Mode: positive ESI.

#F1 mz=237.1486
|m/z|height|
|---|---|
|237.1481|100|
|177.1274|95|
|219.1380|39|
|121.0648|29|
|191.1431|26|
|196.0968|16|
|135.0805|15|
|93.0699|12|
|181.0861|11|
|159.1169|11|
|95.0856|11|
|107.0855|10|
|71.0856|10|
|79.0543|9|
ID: Level 3: related to the [M+H-H2O]+ ion of Dihydrojasmonic Acid, CCCCCC1C(=O)CCC1CC(=O)O, with +C2H2O (+42.0106 Da). Ion formula C14H21O3+. The formula is firmer than the structure. Elutes at 268 s.
Fragment ions: 71.0856 C5H11+ loss of C9H10O3; 79.0543 C6H7+ loss of C8H14O3; 93.0699 C7H9+ loss of C7H12O3; 95.0856 C7H11+ loss of C7H10O3; 107.0855 C8H11+ loss of C6H10O3; 121.0648 C8H9O+ loss of C6H12O2; 135.0805 C9H11O+ loss of C5H10O2; 159.1169 C12H15+ loss of C2H6O3; 177.1274 C12H17O+ loss of C2H4O2; 181.0861 C10H13O3+ loss of C4H8; 191.1431 C13H19O+ loss of CH2O2; 219.1380 C14H19O2+ loss of H2O; 237.1481 C14H21O3+ precursor

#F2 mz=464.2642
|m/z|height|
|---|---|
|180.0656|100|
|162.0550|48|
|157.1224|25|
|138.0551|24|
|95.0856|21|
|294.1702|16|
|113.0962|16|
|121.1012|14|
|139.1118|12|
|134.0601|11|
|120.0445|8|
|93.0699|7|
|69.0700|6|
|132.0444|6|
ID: The ion is C25H38NO7+. (p = 0.97). Elutes at 361 s.
Fragment ions: 69.0700 C5H9+; 93.0699 C7H9+; 95.0856 C7H11+; 113.0962 C7H13O+; 120.0445 C7H6NO+; 132.0444 C8H6NO+; 134.0601 C8H8NO+; 138.0551 C7H8NO2+; 139.1118 C9H15O+; 157.1224 C9H17O2+; 162.0550 C9H8NO2+; 180.0656 C9H10NO3+; 294.1702 C16H24NO4+ loss of C9H14O3

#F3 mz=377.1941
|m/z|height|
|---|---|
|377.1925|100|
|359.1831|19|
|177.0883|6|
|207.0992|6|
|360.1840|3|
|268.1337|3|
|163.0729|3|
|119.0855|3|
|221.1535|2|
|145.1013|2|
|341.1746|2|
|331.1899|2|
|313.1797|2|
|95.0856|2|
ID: The ion is C19H30NaO6+. Another ion of the same compound would help confirm this. (p = 0.93). Elutes at 281 s.
Fragment ions: 95.0856 C7H11+; 119.0855 C9H11+; 145.1013 C11H13+; 163.0729 C8H12NaO2+; 177.0883 C9H14NaO2+; 207.0992 C10H16NaO3+ loss of C9H14O3; 221.1535 C14H21O2+ loss of C5H9NaO4; 359.1831 C19H28NaO5+ loss of H2O; 377.1925 C19H30NaO6+ precursor

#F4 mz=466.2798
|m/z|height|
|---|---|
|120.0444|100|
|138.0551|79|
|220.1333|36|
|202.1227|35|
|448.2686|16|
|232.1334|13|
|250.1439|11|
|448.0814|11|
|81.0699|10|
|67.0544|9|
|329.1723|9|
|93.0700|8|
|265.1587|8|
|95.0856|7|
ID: The ion is C25H40NO7+. (p = 0.97). Elutes at 313 s.
Fragment ions: 67.0544 C5H7+; 81.0699 C6H9+; 93.0700 C7H9+; 95.0856 C7H11+; 120.0444 C7H6NO+; 138.0551 C7H8NO2+; 202.1227 C13H16NO+; 220.1333 C13H18NO2+; 232.1334 C14H18NO2+; 250.1439 C14H20NO3+; 448.2686 C25H38NO6+ loss of H2O

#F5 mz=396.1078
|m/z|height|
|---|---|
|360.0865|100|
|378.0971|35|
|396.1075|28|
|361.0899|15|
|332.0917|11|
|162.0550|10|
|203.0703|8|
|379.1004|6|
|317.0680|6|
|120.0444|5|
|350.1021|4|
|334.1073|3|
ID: Ion C21H18NO7+, likely [M+H]+ of C21H17NO7; structure open. (p = 0.92). Elutes at 299 s.
Fragment ions: 120.0444 C7H6NO+; 162.0550 C9H8NO2+; 203.0703 C12H11O3+ loss of C9H7NO4; 332.0917 C20H14NO4+ loss of CH2O2 + H2O; 360.0865 C21H14NO5+ loss of 2 H2O; 378.0971 C21H16NO6+ loss of H2O; 396.1075 C21H18NO7+ precursor

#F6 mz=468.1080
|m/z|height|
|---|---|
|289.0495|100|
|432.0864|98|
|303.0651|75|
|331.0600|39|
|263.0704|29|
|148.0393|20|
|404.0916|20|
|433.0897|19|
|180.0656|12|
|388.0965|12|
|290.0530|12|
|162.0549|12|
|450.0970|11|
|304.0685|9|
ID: The ion is C27H18NO7+. (p = 0.93). Elutes at 327 s.
Fragment ions: 148.0393 C8H6NO2+; 162.0549 C9H8NO2+; 263.0704 C17H11O3+; 303.0651 C19H11O4+ loss of C8H7NO3; 331.0600 C20H11O5+ loss of C7H7NO2; 388.0965 C26H14NO3+ loss of CH4O4; 404.0916 C26H14NO4+ loss of CH2O2 + H2O; 432.0864 C27H14NO5+ loss of 2 H2O; 450.0970 C27H16NO6+ loss of H2O

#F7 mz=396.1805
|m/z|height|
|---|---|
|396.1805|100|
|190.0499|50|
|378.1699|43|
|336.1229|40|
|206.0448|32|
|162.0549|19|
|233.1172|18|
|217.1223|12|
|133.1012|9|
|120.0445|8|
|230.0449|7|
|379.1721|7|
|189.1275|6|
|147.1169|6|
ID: Ion C23H26NO5+, likely [M+H]+ of C23H25NO5; structure open. (p = 0.78). Elutes at 289 s.
Fragment ions: 120.0445 C7H6NO+; 133.1012 C10H13+; 147.1169 C11H15+; 162.0549 C9H8NO2+; 189.1275 C13H17O+; 190.0499 C10H8NO3+; 206.0448 C10H8NO4+ loss of C13H18O; 217.1223 C14H17O2+ loss of C9H9NO3; 230.0449 C12H8NO4+ loss of C11H18O; 233.1172 C14H17O3+ loss of C9H9NO2; 336.1229 C20H18NO4+ loss of C3H8O; 378.1699 C23H24NO4+ loss of H2O; 396.1805 C23H26NO5+ precursor

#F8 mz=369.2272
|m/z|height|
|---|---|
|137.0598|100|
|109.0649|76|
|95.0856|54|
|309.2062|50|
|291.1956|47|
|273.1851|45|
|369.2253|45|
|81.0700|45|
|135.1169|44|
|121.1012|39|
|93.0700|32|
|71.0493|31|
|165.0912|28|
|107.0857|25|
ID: The ion is C20H33O6+. (p = 0.99). Elutes at 299 s.
Fragment ions: 71.0493 C4H7O+; 81.0700 C6H9+; 93.0700 C7H9+; 95.0856 C7H11+; 107.0857 C8H11+; 109.0649 C7H9O+; 135.1169 C10H15+; 137.0598 C8H9O2+; 165.0912 C10H13O2+; 273.1851 C18H25O2+ loss of C2H8O4; 291.1956 C18H27O3+ loss of C2H6O3; 309.2062 C18H29O4+ loss of C2H4O2; 369.2253 C20H33O6+ precursor

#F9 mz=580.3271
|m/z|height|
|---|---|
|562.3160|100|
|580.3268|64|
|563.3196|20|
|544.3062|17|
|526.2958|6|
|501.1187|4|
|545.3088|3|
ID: Best ion formula, uncertain: C34H46NO7+. (p = 0.70). Elutes at 320 s.
Fragment ions: 526.2958 C34H40NO4+ loss of 3 H2O; 544.3062 C34H42NO5+ loss of 2 H2O; 562.3160 C34H44NO6+ loss of H2O; 580.3268 C34H46NO7+ precursor

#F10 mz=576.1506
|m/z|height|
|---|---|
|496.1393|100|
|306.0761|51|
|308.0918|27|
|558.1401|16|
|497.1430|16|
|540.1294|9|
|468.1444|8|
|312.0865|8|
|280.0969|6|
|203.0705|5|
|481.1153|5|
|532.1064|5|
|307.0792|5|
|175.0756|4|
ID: Ion C30H26NO11+, likely [M+H]+ of C30H25NO11; structure open. (p = 0.99). Elutes at 314 s.
Fragment ions: 175.0756 C11H11O2+; 203.0705 C12H11O3+; 280.0969 C17H14NO3+; 306.0761 C18H12NO4+; 308.0918 C18H14NO4+; 312.0865 C17H14NO5+; 468.1444 C28H22NO6+ loss of C2H4O5; 496.1393 C29H22NO7+ loss of CH4O4; 540.1294 C30H22NO9+ loss of 2 H2O; 558.1401 C30H24NO10+ loss of H2O

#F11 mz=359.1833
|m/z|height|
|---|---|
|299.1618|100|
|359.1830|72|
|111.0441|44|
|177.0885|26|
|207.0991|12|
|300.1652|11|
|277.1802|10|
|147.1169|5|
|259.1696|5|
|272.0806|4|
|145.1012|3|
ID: Ion C19H28NaO5+, likely [M+Na]+ of C19H28O5; structure open. (p = 0.95). Elutes at 285 s.
Fragment ions: 111.0441 C6H7O2+; 147.1169 C11H15+; 177.0885 C9H14NaO2+ loss of C10H14O3; 207.0991 C10H16NaO3+ loss of C9H12O2; 259.1696 C17H23O2+ loss of C2H5NaO3; 277.1802 C17H25O3+ loss of C2H3NaO2; 299.1618 C17H24NaO3+ loss of C2H4O2; 359.1830 C19H28NaO5+ precursor
Possible structures for C19H28O5 [M+Na]+ (probability): C=C(C)C1CCC(C)C(=O)C1C(CCC=CC(=O)OC)OC(C)=O: 0.18; something else: 0.82

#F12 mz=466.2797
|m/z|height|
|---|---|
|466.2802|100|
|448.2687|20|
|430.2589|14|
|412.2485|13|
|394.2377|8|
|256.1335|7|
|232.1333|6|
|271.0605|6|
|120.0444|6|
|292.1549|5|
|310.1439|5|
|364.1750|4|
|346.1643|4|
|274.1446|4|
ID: The ion is C25H40NO7+. (p = 0.92). Elutes at 252 s.
Fragment ions: 120.0444 C7H6NO+; 232.1333 C14H18NO2+; 256.1335 C16H18NO2+; 274.1446 C16H20NO3+ loss of C9H20O4; 292.1549 C16H22NO4+ loss of C9H18O3; 364.1750 C19H26NO6+ loss of C6H14O; 394.2377 C25H32NO3+ loss of H8O4; 412.2485 C25H34NO4+ loss of 3 H2O; 430.2589 C25H36NO5+ loss of 2 H2O; 448.2687 C25H38NO6+ loss of H2O; 466.2802 C25H40NO7+ precursor

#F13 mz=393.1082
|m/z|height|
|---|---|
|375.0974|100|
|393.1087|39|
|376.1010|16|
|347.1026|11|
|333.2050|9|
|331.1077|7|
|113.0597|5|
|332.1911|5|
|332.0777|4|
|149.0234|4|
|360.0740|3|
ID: The ion is C21H17N2O6+. (p = 0.96). Elutes at 307 s.
Fragment ions: 113.0597 C6H9O2+; 331.1077 C20H15N2O3+ loss of CH2O3; 347.1026 C20H15N2O4+ loss of CH2O2; 375.0974 C21H15N2O5+ loss of H2O; 393.1087 C21H17N2O6+ precursor

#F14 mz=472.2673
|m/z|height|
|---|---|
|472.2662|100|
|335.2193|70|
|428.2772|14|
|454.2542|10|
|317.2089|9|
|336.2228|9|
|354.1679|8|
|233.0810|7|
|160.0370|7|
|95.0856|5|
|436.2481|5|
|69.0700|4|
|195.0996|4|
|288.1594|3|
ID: Ion C25H39NNaO6+, likely [M+Na]+ of C25H39NO6; structure open. (p = 0.96). Elutes at 351 s.
Fragment ions: 69.0700 C5H9+; 95.0856 C7H11+; 160.0370 C7H7NNaO2+; 195.0996 C9H16NaO3+; 233.0810 C13H13O4+; 288.1594 C17H22NO3+ loss of C8H17NaO3; 317.2089 C18H30NaO3+ loss of C7H9NO3; 335.2193 C18H32NaO4+ loss of C7H7NO2; 354.1679 C19H25NNaO4+ loss of C6H14O2; 428.2772 C24H39NNaO4+ loss of CO2; 472.2662 C25H39NNaO6+ precursor

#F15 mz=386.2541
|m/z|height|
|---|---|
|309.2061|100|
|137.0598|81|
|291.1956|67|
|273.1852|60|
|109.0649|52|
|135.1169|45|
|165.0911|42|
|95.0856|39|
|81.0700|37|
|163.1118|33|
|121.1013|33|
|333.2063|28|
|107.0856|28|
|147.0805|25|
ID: Ion C20H36NO6+, likely [M+NH4]+ of C20H32O6; structure open. (p = 0.97). Elutes at 300 s.
Fragment ions: 81.0700 C6H9+; 95.0856 C7H11+; 107.0856 C8H11+; 109.0649 C7H9O+; 135.1169 C10H15+; 137.0598 C8H9O2+; 147.0805 C10H11O+; 163.1118 C11H15O+; 165.0911 C10H13O2+; 273.1852 C18H25O2+ loss of C2H11NO4; 291.1956 C18H27O3+ loss of C2H9NO3; 309.2061 C18H29O4+ loss of C2H7NO2; 333.2063 C20H29O4+ loss of 2 H2O + NH3

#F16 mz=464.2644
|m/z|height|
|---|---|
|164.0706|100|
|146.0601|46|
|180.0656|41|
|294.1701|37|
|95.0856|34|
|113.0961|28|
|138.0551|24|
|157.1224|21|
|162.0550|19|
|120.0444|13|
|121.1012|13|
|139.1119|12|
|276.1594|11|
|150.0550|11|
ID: The ion is C25H38NO7+. (p = 0.97). Elutes at 339 s.
Fragment ions: 95.0856 C7H11+; 113.0961 C7H13O+; 120.0444 C7H6NO+; 138.0551 C7H8NO2+; 139.1119 C9H15O+; 146.0601 C9H8NO+; 150.0550 C8H8NO2+; 157.1224 C9H17O2+; 162.0550 C9H8NO2+; 164.0706 C9H10NO2+; 180.0656 C9H10NO3+; 276.1594 C16H22NO3+ loss of C9H16O4; 294.1701 C16H24NO4+ loss of C9H14O3

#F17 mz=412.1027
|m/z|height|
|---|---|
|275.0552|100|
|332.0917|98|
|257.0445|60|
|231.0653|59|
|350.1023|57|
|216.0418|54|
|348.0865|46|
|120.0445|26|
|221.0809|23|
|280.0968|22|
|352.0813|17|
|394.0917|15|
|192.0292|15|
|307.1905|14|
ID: The ion is C21H18NO8+. (p = 0.93). Elutes at 306 s.
Fragment ions: 120.0445 C7H6NO+; 192.0292 C9H6NO4+; 216.0418 C12H8O4+•; 221.0809 C12H13O4+ loss of C9H5NO4; 231.0653 C13H11O4+ loss of C8H7NO4; 257.0445 C14H9O5+ loss of C7H9NO3; 275.0552 C14H11O6+ loss of C7H7NO2; 280.0968 C17H14NO3+ loss of C4H4O5; 332.0917 C20H14NO4+ loss of CH4O4; 348.0865 C20H14NO5+ loss of CH2O2 + H2O; 350.1023 C20H16NO5+ loss of CH2O3; 352.0813 C19H14NO6+ loss of C2H4O2; 394.0917 C21H16NO7+ loss of H2O

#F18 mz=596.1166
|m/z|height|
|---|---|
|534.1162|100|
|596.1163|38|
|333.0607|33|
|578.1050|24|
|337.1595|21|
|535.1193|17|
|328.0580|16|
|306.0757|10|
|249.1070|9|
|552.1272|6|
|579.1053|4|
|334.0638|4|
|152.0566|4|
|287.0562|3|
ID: Ion C30H23NNaO11+, likely [M+Na]+ of C30H23NO11; structure open. (p = 0.97). Elutes at 265 s.
Fragment ions: 306.0757 C18H12NO4+; 328.0580 C18H11NNaO4+; 333.0607 C16H13O8+; 337.1595 C25H21O+; 534.1162 C29H21NNaO8+ loss of CH2O3; 552.1272 C29H23NNaO9+ loss of CO2; 578.1050 C30H21NNaO10+ loss of H2O; 596.1163 C30H23NNaO11+ precursor

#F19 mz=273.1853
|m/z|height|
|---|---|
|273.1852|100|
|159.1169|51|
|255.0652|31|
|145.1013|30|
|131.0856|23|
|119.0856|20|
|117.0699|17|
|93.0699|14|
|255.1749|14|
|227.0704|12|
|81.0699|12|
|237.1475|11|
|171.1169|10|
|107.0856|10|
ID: The ion is C18H25O2+. (p = 1.00). Elutes at 256 s.
Fragment ions: 81.0699 C6H9+ loss of C12H16O2; 93.0699 C7H9+ loss of C11H16O2; 107.0856 C8H11+ loss of C10H14O2; 117.0699 C9H9+ loss of C9H16O2; 119.0856 C9H11+ loss of C9H14O2; 131.0856 C10H11+ loss of C8H14O2; 145.1013 C11H13+ loss of C7H12O2; 159.1169 C12H15+ loss of C6H10O2; 171.1169 C13H15+ loss of C5H10O2; 255.1749 C18H23O+ loss of H2O; 273.1852 C18H25O2+ precursor

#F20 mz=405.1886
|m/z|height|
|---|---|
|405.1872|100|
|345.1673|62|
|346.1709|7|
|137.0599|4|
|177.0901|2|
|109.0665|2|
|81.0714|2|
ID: Ion C20H30NaO7+, likely [M+Na]+ of C20H30O7; structure open. (p = 0.95). Elutes at 296 s.
Fragment ions: 137.0599 C8H9O2+; 345.1673 C18H26NaO5+ loss of C2H4O2; 405.1872 C20H30NaO7+ precursor
Possible structures for C20H30O7 [M+Na]+ (probability): CC(=O)OCC1(C)C(OC(C)=O)CCC2(C)C(CCC(=O)O)C(=O)CCC12: 0.05; COC1C=C(C)CC(O)C2(O)C(CC2(C)COC(C)=O)C(COC(C)=O)=C1: 0.04; CC(=O)OCC12CCC(C)=CC1OC1C(O)C(OC(C)=O)C2(C)C1(C)CO: 0.04; something else: 0.87

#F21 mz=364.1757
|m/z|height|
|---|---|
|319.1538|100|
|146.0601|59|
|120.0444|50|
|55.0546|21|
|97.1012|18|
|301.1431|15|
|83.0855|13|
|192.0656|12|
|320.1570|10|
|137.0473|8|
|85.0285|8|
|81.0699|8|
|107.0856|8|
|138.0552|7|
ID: The ion is C19H26NO6+. (p = 0.97). Elutes at 339 s.
Fragment ions: 55.0546 C4H7+; 81.0699 C6H9+; 83.0855 C6H11+; 85.0285 C4H5O2+; 97.1012 C7H13+; 107.0856 C8H11+; 120.0444 C7H6NO+; 138.0552 C7H8NO2+; 146.0601 C9H8NO+; 192.0656 C10H10NO3+ loss of C9H16O3; 301.1431 C18H21O4+ loss of CH5NO2; 319.1538 C18H23O5+ loss of CH3NO

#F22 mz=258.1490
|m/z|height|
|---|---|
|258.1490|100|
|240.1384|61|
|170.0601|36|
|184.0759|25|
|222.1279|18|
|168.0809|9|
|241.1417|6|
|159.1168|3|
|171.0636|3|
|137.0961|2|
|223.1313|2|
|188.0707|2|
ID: The ion is best explained as C16H20NO2+. Elutes at 362 s.
Fragment ions: 159.1168 C12H15+ loss of C4H5NO2; 168.0809 C12H10N+ loss of C4H10O2; 170.0601 C11H8NO+ loss of C5H12O; 184.0759 C12H10NO+ loss of C4H10O; 222.1279 C16H16N+ loss of 2 H2O; 240.1384 C16H18NO+ loss of H2O; 258.1490 C16H20NO2+ precursor

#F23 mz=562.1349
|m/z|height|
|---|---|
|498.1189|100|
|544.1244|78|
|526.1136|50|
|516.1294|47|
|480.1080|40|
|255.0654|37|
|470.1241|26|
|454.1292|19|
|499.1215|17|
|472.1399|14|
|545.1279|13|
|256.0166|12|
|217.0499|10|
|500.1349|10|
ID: Ion C29H24NO11+, likely [M+H]+ of C29H23NO11; structure open. (p = 0.97). Elutes at 326 s.
Fragment ions: 217.0499 C12H9O4+; 255.0654 C15H11O4+; 454.1292 C27H20NO6+ loss of C2H4O5; 470.1241 C27H20NO7+ loss of C2H4O4; 472.1399 C27H22NO7+ loss of C2H2O4; 480.1080 C28H18NO7+ loss of CH6O4; 498.1189 C28H20NO8+ loss of CH2O2 + H2O; 500.1349 C28H22NO8+ loss of CH2O3; 516.1294 C28H22NO9+ loss of CH2O2; 526.1136 C29H20NO9+ loss of 2 H2O; 544.1244 C29H22NO10+ loss of H2O

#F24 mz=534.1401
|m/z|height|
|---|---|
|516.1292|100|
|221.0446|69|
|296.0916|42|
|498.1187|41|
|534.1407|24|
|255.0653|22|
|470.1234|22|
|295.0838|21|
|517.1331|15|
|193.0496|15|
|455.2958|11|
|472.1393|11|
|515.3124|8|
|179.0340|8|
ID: Best ion formula, uncertain: C28H24NO10+. (p = 0.90). Elutes at 330 s.
Fragment ions: 179.0340 C9H7O4+; 193.0496 C10H9O4+; 221.0446 C11H9O5+; 255.0653 C15H11O4+; 295.0838 C17H13NO4+•; 296.0916 C17H14NO4+; 470.1234 C27H20NO7+ loss of CH2O2 + H2O; 472.1393 C27H22NO7+ loss of CH2O3; 498.1187 C28H20NO8+ loss of 2 H2O; 516.1292 C28H22NO9+ loss of H2O; 534.1407 C28H24NO10+ precursor

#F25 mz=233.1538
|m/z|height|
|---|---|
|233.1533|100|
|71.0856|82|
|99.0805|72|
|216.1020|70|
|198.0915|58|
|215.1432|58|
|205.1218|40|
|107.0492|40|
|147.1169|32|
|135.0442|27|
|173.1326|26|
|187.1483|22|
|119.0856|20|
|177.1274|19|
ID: The ion is C15H21O2+. (p = 1.00). Elutes at 258 s.
Fragment ions: 71.0856 C5H11+ loss of C10H10O2; 99.0805 C6H11O+ loss of C9H10O; 107.0492 C7H7O+ loss of C8H14O; 119.0856 C9H11+ loss of C6H10O2; 135.0442 C8H7O2+ loss of C7H14; 147.1169 C11H15+ loss of C4H6O2; 173.1326 C13H17+ loss of C2H4O2; 177.1274 C12H17O+ loss of C3H4O; 187.1483 C14H19+ loss of CH2O2; 205.1218 C13H17O2+ loss of C2H4; 215.1432 C15H19O+ loss of H2O; 233.1533 C15H21O2+ precursor
Possible structures for C15H20O2 [M+H]+ (probability): C=C1C(=O)OC2CC3(C)CCCC(=C)C3CC12: 0.15; something else: 0.85

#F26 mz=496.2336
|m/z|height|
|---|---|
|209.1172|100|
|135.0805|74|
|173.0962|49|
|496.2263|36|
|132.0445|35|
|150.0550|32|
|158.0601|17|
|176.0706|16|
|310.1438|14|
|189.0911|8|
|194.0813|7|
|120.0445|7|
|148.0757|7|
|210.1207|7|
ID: The ion is C28H34NO7+. Likely class: Benzene and substituted derivatives. (p = 0.99). Elutes at 325 s.
Fragment ions: 120.0445 C7H6NO+; 132.0445 C8H6NO+; 135.0805 C9H11O+; 148.0757 C9H10NO+; 150.0550 C8H8NO2+; 158.0601 C10H8NO+; 173.0962 C12H13O+; 176.0706 C10H10NO2+; 189.0911 C12H13O2+; 194.0813 C10H12NO3+; 209.1172 C12H17O3+; 310.1438 C19H20NO3+ loss of C9H14O4

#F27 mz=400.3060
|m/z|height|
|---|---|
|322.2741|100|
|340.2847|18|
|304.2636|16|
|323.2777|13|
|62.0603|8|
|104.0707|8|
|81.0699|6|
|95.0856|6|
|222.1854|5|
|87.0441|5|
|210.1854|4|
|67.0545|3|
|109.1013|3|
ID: Ion C22H42NO5+, likely [M+H]+ of C22H41NO5; structure open. (p = 0.84). Elutes at 336 s.
Fragment ions: 62.0603 C2H8NO+; 81.0699 C6H9+; 87.0441 C4H7O2+; 95.0856 C7H11+; 104.0707 C4H10NO2+; 222.1854 C14H24NO+ loss of C8H18O4; 304.2636 C20H34NO+ loss of C2H8O4; 322.2741 C20H36NO2+ loss of C2H6O3; 340.2847 C20H38NO3+ loss of C2H4O2

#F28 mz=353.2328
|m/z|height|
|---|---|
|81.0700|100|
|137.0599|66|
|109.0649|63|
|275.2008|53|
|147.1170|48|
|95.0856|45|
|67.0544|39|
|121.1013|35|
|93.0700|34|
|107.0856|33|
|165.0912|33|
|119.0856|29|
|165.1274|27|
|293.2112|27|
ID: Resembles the [M+H-H2O]+ spectrum of FA 18:2;O3 (m/z 311.2217); the precursor differs by +C2H2O. Ion formula C20H33O5+. Treat the relationship as a lead only. Elutes at 357 s.
Fragment ions: 67.0544 C5H7+; 81.0700 C6H9+; 93.0700 C7H9+; 95.0856 C7H11+; 107.0856 C8H11+; 109.0649 C7H9O+; 119.0856 C9H11+; 137.0599 C8H9O2+; 147.1170 C11H15+; 165.0912 C10H13O2+ loss of C10H20O3; 165.1274 C11H17O+ loss of C9H16O4; 275.2008 C18H27O2+ loss of C2H6O3; 293.2112 C18H29O3+ loss of C2H4O2

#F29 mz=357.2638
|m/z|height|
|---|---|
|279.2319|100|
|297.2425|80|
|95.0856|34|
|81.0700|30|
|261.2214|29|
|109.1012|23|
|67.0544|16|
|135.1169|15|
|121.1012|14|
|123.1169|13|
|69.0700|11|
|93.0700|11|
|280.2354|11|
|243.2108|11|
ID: The ion is C20H37O5+. (p = 1.00). Elutes at 325 s.
Fragment ions: 67.0544 C5H7+; 69.0700 C5H9+; 81.0700 C6H9+; 93.0700 C7H9+; 95.0856 C7H11+; 109.1012 C8H13+; 123.1169 C9H15+; 135.1169 C10H15+; 243.2108 C18H27+ loss of C2H10O5; 261.2214 C18H29O+ loss of C2H8O4; 279.2319 C18H31O2+ loss of C2H6O3; 297.2425 C18H33O3+ loss of C2H4O2

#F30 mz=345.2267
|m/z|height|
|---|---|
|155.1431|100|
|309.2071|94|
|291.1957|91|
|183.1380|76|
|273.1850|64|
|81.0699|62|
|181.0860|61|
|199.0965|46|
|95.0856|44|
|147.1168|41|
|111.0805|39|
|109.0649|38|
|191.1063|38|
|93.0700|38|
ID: Best ion formula, uncertain: C18H33O6+. (p = 0.61). Elutes at 300 s.
Fragment ions: 81.0699 C6H9+; 93.0700 C7H9+; 95.0856 C7H11+; 109.0649 C7H9O+; 111.0805 C7H11O+; 147.1168 C11H15+ loss of C7H18O6; 155.1431 C10H19O+ loss of C8H14O5; 181.0860 C10H13O3+ loss of C8H20O3; 183.1380 C11H19O2+ loss of C7H14O4; 199.0965 C10H15O4+ loss of C8H18O2; 273.1850 C18H25O2+ loss of H8O4; 291.1957 C18H27O3+ loss of 3 H2O; 309.2071 C18H29O4+ loss of 2 H2O

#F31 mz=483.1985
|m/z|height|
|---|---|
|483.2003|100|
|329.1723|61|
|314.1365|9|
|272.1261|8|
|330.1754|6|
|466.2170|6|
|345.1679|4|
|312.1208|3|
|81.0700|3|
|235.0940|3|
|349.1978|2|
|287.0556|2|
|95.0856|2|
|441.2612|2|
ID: Ion C25H32NaO8+, likely [M+Na]+ of C25H32O8; structure open. (p = 0.96). Elutes at 301 s.
Fragment ions: 81.0700 C6H9+; 235.0940 C11H16NaO4+; 272.1261 C13H20O6+•; 314.1365 C15H22O7+•; 329.1723 C18H26NaO4+ loss of C7H6O4; 345.1679 C18H26NaO5+ loss of C7H6O3; 483.2003 C25H32NaO8+ precursor

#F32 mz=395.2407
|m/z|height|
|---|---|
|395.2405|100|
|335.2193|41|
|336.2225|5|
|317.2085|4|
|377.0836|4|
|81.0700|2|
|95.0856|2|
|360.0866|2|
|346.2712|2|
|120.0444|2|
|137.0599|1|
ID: Ion C20H36NaO6+, likely [M+Na]+ of C20H36O6; structure open. (p = 0.94). Elutes at 309 s.
Fragment ions: 81.0700 C6H9+; 95.0856 C7H11+; 317.2085 C18H30NaO3+ loss of C2H6O3; 335.2193 C18H32NaO4+ loss of C2H4O2; 395.2405 C20H36NaO6+ precursor

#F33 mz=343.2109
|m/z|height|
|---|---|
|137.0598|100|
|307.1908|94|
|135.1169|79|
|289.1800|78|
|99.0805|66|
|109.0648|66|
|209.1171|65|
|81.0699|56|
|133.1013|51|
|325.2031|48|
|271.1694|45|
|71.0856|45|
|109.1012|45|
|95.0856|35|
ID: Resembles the [M+H-H2O]+ spectrum of FA 18:2;O3 (m/z 311.2217); the precursor differs by +O2. That gives C18H31O6+. Treat the relationship as a lead only. Elutes at 288 s.
Fragment ions: 81.0699 C6H9+; 95.0856 C7H11+; 109.0648 C7H9O+; 109.1012 C8H13+; 133.1013 C10H13+; 135.1169 C10H15+; 137.0598 C8H9O2+; 209.1171 C12H17O3+ loss of C6H14O3; 271.1694 C18H23O2+ loss of H8O4; 289.1800 C18H25O3+ loss of 3 H2O; 307.1908 C18H27O4+ loss of 2 H2O

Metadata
Sample origin: Alternaria
MS platform: Q Exactive
Method: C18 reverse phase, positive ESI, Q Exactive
Extract: ethyl acetate
Material: fungal culture extract
Time: 3 weeks
Dataset: Chemical and Genetic Fungal Diversity
